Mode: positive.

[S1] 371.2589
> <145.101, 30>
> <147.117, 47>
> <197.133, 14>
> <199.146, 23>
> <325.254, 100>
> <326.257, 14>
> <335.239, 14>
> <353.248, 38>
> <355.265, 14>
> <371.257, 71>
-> Composition C24H35O3+; not identified further. (p = 1.00). Eluted at 220 s.
Chance of each structure for C24H34O3 [M+H]+: CC(CCC(=O)O)C1CCC2C3C=CC4C=CCCC4(C)C3CC(=O)C12C (in silico) (10%); 3-Oxo-5beta-chola-8(14),11-dien-24-oic Acid, CC(CCC(=O)O)C1CCC2=C3CCC4CC(=O)CCC4(C)C3C=CC21C (4%); something else (86%)
Peak assignments: 371.257 = C24H35O3+ (precursor); 353.248 = C24H33O2+ loss of H2O; 325.254 = C23H33O+ loss of CH2O2; 197.133 = C15H17+; 147.117 = C11H15+; 145.101 = C11H13+

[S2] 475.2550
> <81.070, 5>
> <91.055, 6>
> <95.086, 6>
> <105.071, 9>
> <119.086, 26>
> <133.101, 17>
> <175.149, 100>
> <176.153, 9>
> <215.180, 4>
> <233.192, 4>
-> Formula C23H38O10 ([M+H]+), rings plus double bonds: 5. No structure assigned. Eluted at 225 s.
Peak assignments: 175.149 = C13H19+; 133.101 = C10H13+; 119.086 = C9H11+; 105.071 = C8H9+; 95.086 = C7H11+; 91.055 = C7H7+; 81.070 = C6H9+

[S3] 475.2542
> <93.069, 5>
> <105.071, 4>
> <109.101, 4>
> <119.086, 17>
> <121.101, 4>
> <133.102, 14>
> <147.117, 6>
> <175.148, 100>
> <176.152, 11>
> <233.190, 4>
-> Ion C23H39O10+; neutral C23H38O10, RDBE 5; structure open. Eluted at 226 s.
Peak assignments: 175.148 = C13H19+; 147.117 = C11H15+; 133.102 = C10H13+; 119.086 = C9H11+; 93.069 = C7H9+

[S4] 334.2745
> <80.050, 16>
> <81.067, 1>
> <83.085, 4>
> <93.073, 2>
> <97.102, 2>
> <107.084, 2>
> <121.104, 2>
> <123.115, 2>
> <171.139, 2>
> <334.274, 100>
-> Composition C21H36NO2+; not identified further. (p = 0.99). Eluted at 233 s.
Peak assignments: 334.274 = C21H36NO2+ (precursor); 171.139 = C10H19O2+; 97.102 = C7H13+; 83.085 = C6H11+; 80.050 = C5H6N+

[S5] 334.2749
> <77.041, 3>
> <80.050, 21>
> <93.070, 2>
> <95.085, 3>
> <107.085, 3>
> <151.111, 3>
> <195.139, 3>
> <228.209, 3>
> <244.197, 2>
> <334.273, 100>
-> Composition C21H36NO2+; not identified further. (p = 0.97). Eluted at 234 s.
Peak assignments: 334.273 = C21H36NO2+ (precursor); 195.139 = C12H19O2+; 151.111 = C10H15O+; 107.085 = C8H11+; 95.085 = C7H11+; 93.070 = C7H9+; 80.050 = C5H6N+

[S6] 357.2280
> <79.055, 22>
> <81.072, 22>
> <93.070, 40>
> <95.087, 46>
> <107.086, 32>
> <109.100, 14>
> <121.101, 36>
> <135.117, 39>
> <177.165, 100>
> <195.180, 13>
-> C19H33O6+; most likely C19H32O6 as [M+H]+. No structure assigned. (p = 0.95). Eluted at 242 s.
Peak assignments: 177.165 = C13H21+; 135.117 = C10H15+; 121.101 = C9H13+; 107.086 = C8H11+; 95.087 = C7H11+; 93.070 = C7H9+; 79.055 = C6H7+

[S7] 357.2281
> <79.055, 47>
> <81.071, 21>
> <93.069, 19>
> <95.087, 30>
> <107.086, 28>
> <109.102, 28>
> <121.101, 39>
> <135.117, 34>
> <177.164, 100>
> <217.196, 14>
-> C19H33O6+; most likely C19H32O6 as [M+H]+. No structure assigned. (p = 0.95). Eluted at 244 s.
Peak assignments: 217.196 = C16H25+; 177.164 = C13H21+; 135.117 = C10H15+; 121.101 = C9H13+; 109.102 = C8H13+; 107.086 = C8H11+; 93.069 = C7H9+; 81.071 = C6H9+; 79.055 = C6H7+

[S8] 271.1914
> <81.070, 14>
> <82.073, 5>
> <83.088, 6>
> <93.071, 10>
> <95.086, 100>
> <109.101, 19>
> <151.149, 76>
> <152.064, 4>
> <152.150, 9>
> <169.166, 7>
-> C15H27O4+; most likely C15H26O4 as [M+H]+. No structure assigned. (p = 0.91). Eluted at 249 s.
Chance of each structure for C15H26O4 [M+H]+: [(Z)-2-acetyloxyundec-5-enyl] acetate, CCCCCC=CCCC(COC(C)=O)OC(C)=O (8%); CC(=O)OCCC1C(C)(C)CCCC1(C)OC(C)=O (4%); CCCCCC=CCC(CCOC(C)=O)OC(C)=O (in silico) (3%); something else (85%)
Peak assignments: 151.149 = C11H19+; 109.101 = C8H13+; 95.086 = C7H11+; 81.070 = C6H9+

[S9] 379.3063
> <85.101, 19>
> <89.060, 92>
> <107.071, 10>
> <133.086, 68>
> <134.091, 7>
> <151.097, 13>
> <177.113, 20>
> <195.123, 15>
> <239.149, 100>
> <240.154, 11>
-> C20H43O6+; most likely C20H42O6 as [M+H]+. No structure assigned. (p = 0.96). Eluted at 251 s.
Chance of each structure for C20H42O6 [M+H]+: 2-[2-[2-[2-(2-decoxyethoxy)ethoxy]ethoxy]ethoxy]ethanol, CCCCCCCCCCOCCOCCOCCOCCOCCO (43%); CCCCCCCCC(C)OCCOCCOCCOCCOCCO (17%); CCCCCCC(C)CCOCCOCCOCCOCCOCCO (4%); something else (36%)
Peak assignments: 239.149 = C10H23O6+; 195.123 = C8H19O5+; 177.113 = C8H17O4+; 151.097 = C6H15O4+; 133.086 = C6H13O3+; 107.071 = C4H11O3+; 89.060 = C4H9O2+; 85.101 = C6H13+

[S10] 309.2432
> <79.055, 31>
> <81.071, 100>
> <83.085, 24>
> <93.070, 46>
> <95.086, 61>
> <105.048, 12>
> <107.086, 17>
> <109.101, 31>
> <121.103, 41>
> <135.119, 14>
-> Composition C19H33O3+; not identified further. (p = 1.00). Eluted at 253 s.
Peak assignments: 109.101 = C8H13+; 107.086 = C8H11+; 95.086 = C7H11+; 93.070 = C7H9+; 83.085 = C6H11+; 81.071 = C6H9+; 79.055 = C6H7+

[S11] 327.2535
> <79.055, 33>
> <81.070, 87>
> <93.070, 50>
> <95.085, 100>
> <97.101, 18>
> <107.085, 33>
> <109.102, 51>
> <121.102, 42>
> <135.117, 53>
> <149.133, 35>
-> C19H35O4+; most likely C19H34O4 as [M+H]+. No structure assigned. (p = 0.82). Eluted at 260 s.
Chance of each structure for C19H34O4 [M+H]+: Avocadyne Acetate, C#CCCCCCCCCCCCC(O)CC(O)COC(C)=O (30%); 1,2-dihydroxyheptadec-16-yn-4-yl acetate, C#CCCCCCCCCCCCC(CC(O)CO)OC(C)=O (5%); something else (65%)
Peak assignments: 149.133 = C11H17+; 135.117 = C10H15+; 121.102 = C9H13+; 109.102 = C8H13+; 107.085 = C8H11+; 97.101 = C7H13+; 95.085 = C7H11+; 93.070 = C7H9+; 81.070 = C6H9+; 79.055 = C6H7+

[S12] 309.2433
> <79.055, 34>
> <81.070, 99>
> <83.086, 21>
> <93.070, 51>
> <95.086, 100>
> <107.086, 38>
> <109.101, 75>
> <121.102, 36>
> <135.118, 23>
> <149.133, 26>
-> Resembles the [M+H-H2O]+ spectrum of Avocadene 1-acetate (C=CCCCCCCCCCCCC(O)CC(O)COC(C)=O, m/z 311.2581); the precursor differs by -H2. Ion formula C19H33O3+. The scaffold is a hypothesis. Eluted at 262 s.
Peak assignments: 149.133 = C11H17+; 121.102 = C9H13+; 109.101 = C8H13+; 107.086 = C8H11+; 95.086 = C7H11+; 93.070 = C7H9+; 83.086 = C6H11+; 81.070 = C6H9+; 79.055 = C6H7+

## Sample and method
Organism or sample type: Homo sapiens
Acquired on: maXis
Treatment: diet with fewer than 10 types of plants
Method: maXis QTOF LC-MS
Title: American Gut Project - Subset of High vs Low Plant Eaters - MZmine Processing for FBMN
Keywords: Metabolomics, Feature Based Molecular Networking
MassIVE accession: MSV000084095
